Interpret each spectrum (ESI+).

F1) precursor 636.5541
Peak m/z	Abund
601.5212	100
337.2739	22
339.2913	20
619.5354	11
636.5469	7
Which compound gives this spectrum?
Head-group and chain ions give diacylglycerol: DG 18:1_18:2, C39H70O5, [M+NH4]+. Double-bond positions are not determined. RT 466 s.
Peak formulas, by exact mass: 601.5212 C39H69O4+ | 337.2739 C21H37O3+

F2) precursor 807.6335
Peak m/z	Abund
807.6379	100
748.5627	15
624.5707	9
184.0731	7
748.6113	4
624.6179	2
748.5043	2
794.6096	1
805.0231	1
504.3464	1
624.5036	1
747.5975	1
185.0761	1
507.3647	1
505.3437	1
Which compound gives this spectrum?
Lipid SM 40:2;O2 (C45H89N2O6P, [M+Na]+); chains and positions are not fixed. Estimated probability 0.94. RT 467 s.
Peak formulas, by exact mass: 807.6379 precursor | 748.5627 C42H80NNaO6P+ | 747.5975 C44H85NaO5P+ | 504.3464 C26H51NO6P+

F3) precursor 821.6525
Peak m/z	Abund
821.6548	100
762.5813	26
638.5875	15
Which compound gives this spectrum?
C46H91N2NaO6P+; most likely C46H91N2O6P as [M+Na]+. No structure assigned. Likely class: Sphingolipids. Estimated probability 0.99. RT 468 s.
Peak formulas, by exact mass: 821.6548 precursor | 762.5813 C43H82NNaO6P+

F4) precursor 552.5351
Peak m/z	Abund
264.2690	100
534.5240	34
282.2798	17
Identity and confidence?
Lipid: Cer 18:1;O2/17:0 (C35H69NO3, [M+H]+). Double-bond positions are not determined. RT 472 s.
Peak formulas, by exact mass: 534.5240 C35H68NO2+ | 282.2798 C18H36NO+ | 264.2690 C18H34N+

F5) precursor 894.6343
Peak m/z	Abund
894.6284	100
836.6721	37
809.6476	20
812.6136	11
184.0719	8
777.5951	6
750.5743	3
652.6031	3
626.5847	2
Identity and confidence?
No confident match or formula. RT 483 s.

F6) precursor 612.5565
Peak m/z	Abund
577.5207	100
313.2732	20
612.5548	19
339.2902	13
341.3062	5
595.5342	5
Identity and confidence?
C37H74NO5+; most likely C37H70O5 as [M+NH4]+. No structure assigned. Likely class: Glycerolipids. Estimated probability 0.97. RT 485 s.
Peak formulas, by exact mass: 612.5548 precursor | 577.5207 C37H69O4+ | 341.3062 C21H41O3+ | 339.2902 C21H39O3+ | 313.2732 C19H37O3+

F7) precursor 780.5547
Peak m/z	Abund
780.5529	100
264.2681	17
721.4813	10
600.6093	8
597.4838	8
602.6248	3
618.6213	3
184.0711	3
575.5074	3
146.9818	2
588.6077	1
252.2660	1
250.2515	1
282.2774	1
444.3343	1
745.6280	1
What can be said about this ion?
Unassigned. RT 490 s.

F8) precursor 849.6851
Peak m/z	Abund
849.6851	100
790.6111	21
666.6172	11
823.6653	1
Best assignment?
Lipid SM 43:2;O2 (C48H95N2O6P, [M+Na]+); chains and positions are not fixed. Estimated probability 0.99. RT 491 s.
Peak formulas, by exact mass: 849.6851 precursor | 790.6111 C45H86NNaO6P+

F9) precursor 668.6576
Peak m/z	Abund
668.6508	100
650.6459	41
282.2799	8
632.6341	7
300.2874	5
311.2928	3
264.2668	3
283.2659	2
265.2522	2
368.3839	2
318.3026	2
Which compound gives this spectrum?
C42H86NO4+; most likely C42H85NO4 as [M+H]+. No structure assigned. Likely class: Sphingolipids. Estimated probability 0.97. RT 492 s.
Peak formulas, by exact mass: 668.6508 precursor | 650.6459 C42H84NO3+ | 632.6341 C42H82NO2+ | 311.2928 C20H39O2+ | 300.2874 C18H38NO2+ | 282.2799 C18H36NO+ | 265.2522 C18H33O+ | 264.2668 C18H34N+

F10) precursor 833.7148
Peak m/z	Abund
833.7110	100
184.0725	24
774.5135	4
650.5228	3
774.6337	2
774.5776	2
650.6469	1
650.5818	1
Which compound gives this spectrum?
C47H98N2O7P+; most likely C47H97N2O7P as [M+H]+. No structure assigned. Estimated probability 0.91. RT 493 s.
Peak formulas, by exact mass: 833.7110 precursor | 774.6337 C44H89NO7P+ | 650.6469 C42H84NO3+ | 650.5818 C37H81NO5P+ | 184.0725 C5H15NO4P+

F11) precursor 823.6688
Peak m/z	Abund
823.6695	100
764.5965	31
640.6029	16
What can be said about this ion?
Lipid SM 41:1;O2 (C46H93N2O6P, [M+Na]+); chains and positions are not fixed. Estimated probability 0.95. RT 497 s.
Peak formulas, by exact mass: 823.6695 precursor | 764.5965 C43H84NNaO6P+

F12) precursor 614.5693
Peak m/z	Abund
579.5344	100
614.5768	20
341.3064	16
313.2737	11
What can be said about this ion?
Level 3: C37H72O5 | [M+NH4]+ | DG 16:0_18:0 or isomer. The spectrum gives chain length, not branching or attachment site. Belongs to diacylglycerol. RT 508 s.
Peak formulas, by exact mass: 614.5768 precursor | 579.5344 C37H71O4+ | 341.3064 C21H41O3+ | 313.2737 C19H37O3+

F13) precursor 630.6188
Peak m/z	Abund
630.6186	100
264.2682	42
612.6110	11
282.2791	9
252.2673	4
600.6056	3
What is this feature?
Lipid: Cer 18:1;O2/24:1 (C42H81NO3, [M+H-H2O]+). Double-bond positions are not determined. RT 509 s.
Peak formulas, by exact mass: 630.6186 precursor | 612.6110 C42H78NO+ | 600.6056 C41H78NO+ | 282.2791 C18H36NO+ | 264.2682 C18H34N+ | 252.2673 C17H34N+

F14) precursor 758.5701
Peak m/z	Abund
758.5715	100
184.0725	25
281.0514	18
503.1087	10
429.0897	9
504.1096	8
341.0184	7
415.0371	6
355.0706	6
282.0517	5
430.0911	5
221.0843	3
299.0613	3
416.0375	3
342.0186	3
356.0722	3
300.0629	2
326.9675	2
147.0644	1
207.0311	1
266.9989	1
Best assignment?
Level 3: PC 34:2 | C42H80NO8P | [M+H]+. Only the total of carbons and double bonds is known. RT 511 s.
Peak formulas, by exact mass: 758.5715 precursor | 282.0517 C12H13NO5P+ | 184.0725 C5H15NO4P+ | 147.0644 C6H11O4+

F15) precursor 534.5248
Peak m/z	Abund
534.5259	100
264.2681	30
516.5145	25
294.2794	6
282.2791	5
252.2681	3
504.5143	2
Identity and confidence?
ceramide; Cer 18:1;O2/17:0; C35H69NO3; [M+H-H2O]+. RT 512 s.
Peak formulas, by exact mass: 534.5259 precursor | 516.5145 C35H66NO+ | 504.5143 C34H66NO+ | 294.2794 C19H36NO+ | 282.2791 C18H36NO+ | 264.2681 C18H34N+ | 252.2681 C17H34N+

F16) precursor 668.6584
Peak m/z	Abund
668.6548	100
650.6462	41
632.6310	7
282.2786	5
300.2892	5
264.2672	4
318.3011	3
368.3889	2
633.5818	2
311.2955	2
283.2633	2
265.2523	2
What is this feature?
C42H86NO4+; most likely C42H85NO4 as [M+H]+. No structure assigned. Likely class: Sphingolipids. Estimated probability 0.97. RT 523 s.
Peak formulas, by exact mass: 668.6548 precursor | 650.6462 C42H84NO3+ | 632.6310 C42H82NO2+ | 368.3889 C24H50NO+ | 318.3011 C18H40NO3+ | 311.2955 C20H39O2+ | 300.2892 C18H38NO2+ | 283.2633 C18H35O2+ | 282.2786 C18H36NO+ | 265.2523 C18H33O+ | 264.2672 C18H34N+

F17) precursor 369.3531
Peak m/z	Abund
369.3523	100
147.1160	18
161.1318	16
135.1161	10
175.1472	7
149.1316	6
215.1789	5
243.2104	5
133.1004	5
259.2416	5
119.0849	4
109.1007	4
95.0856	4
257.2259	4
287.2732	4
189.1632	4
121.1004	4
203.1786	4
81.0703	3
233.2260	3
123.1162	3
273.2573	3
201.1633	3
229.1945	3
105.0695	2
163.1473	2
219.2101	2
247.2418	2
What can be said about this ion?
The ion is C27H45+. Likely class: Steroids and steroid derivatives. Estimated probability 1.00. RT 541 s.
Peak formulas, by exact mass: 369.3523 precursor | 287.2732 C21H35+ | 273.2573 C20H33+ | 259.2416 C19H31+ | 257.2259 C19H29+ | 247.2418 C18H31+ | 243.2104 C18H27+ | 233.2260 C17H29+ | 229.1945 C17H25+ | 219.2101 C16H27+ | 215.1789 C16H23+ | 203.1786 C15H23+ | 201.1633 C15H21+ | 189.1632 C14H21+ | 175.1472 C13H19+ | 163.1473 C12H19+ | 161.1318 C12H17+ | 149.1316 C11H17+ | 147.1160 C11H15+ | 135.1161 C10H15+ | 133.1004 C10H13+ | 123.1162 C9H15+ | 121.1004 C9H13+ | 119.0849 C9H11+ | 109.1007 C8H13+ | 105.0695 C8H9+ | 95.0856 C7H11+ | 81.0703 C6H9+

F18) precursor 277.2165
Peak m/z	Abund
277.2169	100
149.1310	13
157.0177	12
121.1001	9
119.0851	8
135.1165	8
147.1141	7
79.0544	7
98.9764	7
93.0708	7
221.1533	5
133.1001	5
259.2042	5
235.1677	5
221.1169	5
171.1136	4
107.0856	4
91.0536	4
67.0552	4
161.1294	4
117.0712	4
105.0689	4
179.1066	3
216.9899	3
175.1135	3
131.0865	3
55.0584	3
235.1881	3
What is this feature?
The ion is C18H29O2+. Estimated probability 1.00. RT 545 s.
Peak formulas, by exact mass: 277.2169 precursor | 259.2042 C18H27O+ | 235.1677 C15H23O2+ | 221.1533 C14H21O2+ | 179.1066 C11H15O2+ | 149.1310 C11H17+ | 135.1165 C10H15+ | 133.1001 C10H13+ | 131.0865 C10H11+ | 121.1001 C9H13+ | 119.0851 C9H11+ | 107.0856 C8H11+ | 105.0689 C8H9+ | 93.0708 C7H9+ | 91.0536 C7H7+ | 79.0544 C6H7+ | 67.0552 C5H7+

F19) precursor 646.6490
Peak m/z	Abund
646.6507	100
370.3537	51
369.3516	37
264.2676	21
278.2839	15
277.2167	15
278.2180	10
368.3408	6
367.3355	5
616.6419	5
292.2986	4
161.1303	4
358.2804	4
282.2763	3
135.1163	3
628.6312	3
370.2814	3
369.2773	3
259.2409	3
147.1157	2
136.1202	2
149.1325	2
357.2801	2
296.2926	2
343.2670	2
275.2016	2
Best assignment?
Cer 43:1;O2, C43H85NO3, [M+H-H2O]+; ceramide by its class-specific fragments. Sum composition; the individual chains are not resolved. RT 546 s.
Peak formulas, by exact mass: 646.6507 precursor | 616.6419 C42H82NO+ | 296.2926 C19H38NO+ | 292.2986 C20H38N+ | 282.2763 C18H36NO+ | 278.2839 C19H36N+ | 277.2167 C18H29O2+ | 264.2676 C18H34N+ | 259.2409 C19H31+ | 149.1325 C11H17+ | 147.1157 C11H15+ | 135.1163 C10H15+

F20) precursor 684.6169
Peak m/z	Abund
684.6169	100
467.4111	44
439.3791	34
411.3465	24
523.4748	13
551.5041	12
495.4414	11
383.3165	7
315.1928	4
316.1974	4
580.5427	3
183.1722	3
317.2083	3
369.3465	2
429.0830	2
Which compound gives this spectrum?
Level 3: TG 38:0 | C41H78O6 | [M+NH4]+. RT 548 s.
Peak formulas, by exact mass: 684.6169 precursor | 580.5427 C40H70NO+ | 551.5041 C35H67O4+ | 523.4748 C33H63O4+ | 495.4414 C31H59O4+ | 467.4111 C29H55O4+ | 439.3791 C27H51O4+ | 411.3465 C25H47O4+ | 383.3165 C23H43O4+ | 317.2083 C20H29O3+

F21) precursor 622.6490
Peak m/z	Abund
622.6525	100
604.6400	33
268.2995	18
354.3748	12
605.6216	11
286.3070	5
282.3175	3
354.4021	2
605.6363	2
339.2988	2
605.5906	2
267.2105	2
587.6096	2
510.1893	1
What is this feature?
C41H84NO2+; most likely C41H83NO2 as [M+H]+. No structure assigned. Likely class: Fatty Acyls. Estimated probability 0.95. RT 551 s.
Structure candidates for C41H83NO2 [M+H]+, most likely first: CCCCCCCCCCCCCCCCCCCCCCC(=O)NC(C)C(O)CCCCCCCCCCCCCCC (in silico), p=19% | not listed, p=81%
Peak formulas, by exact mass: 622.6525 precursor | 605.6216 C41H81O2+ | 604.6400 C41H82NO+ | 587.6096 C41H79O+ | 354.3748 C23H48NO+ | 282.3175 C19H40N+ | 268.2995 C18H38N+

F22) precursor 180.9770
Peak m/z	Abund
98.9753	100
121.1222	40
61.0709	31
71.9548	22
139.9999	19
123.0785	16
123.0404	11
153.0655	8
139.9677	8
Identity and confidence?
No confident match or formula. RT 566 s.

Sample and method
Run type: pooled QC
Dataset: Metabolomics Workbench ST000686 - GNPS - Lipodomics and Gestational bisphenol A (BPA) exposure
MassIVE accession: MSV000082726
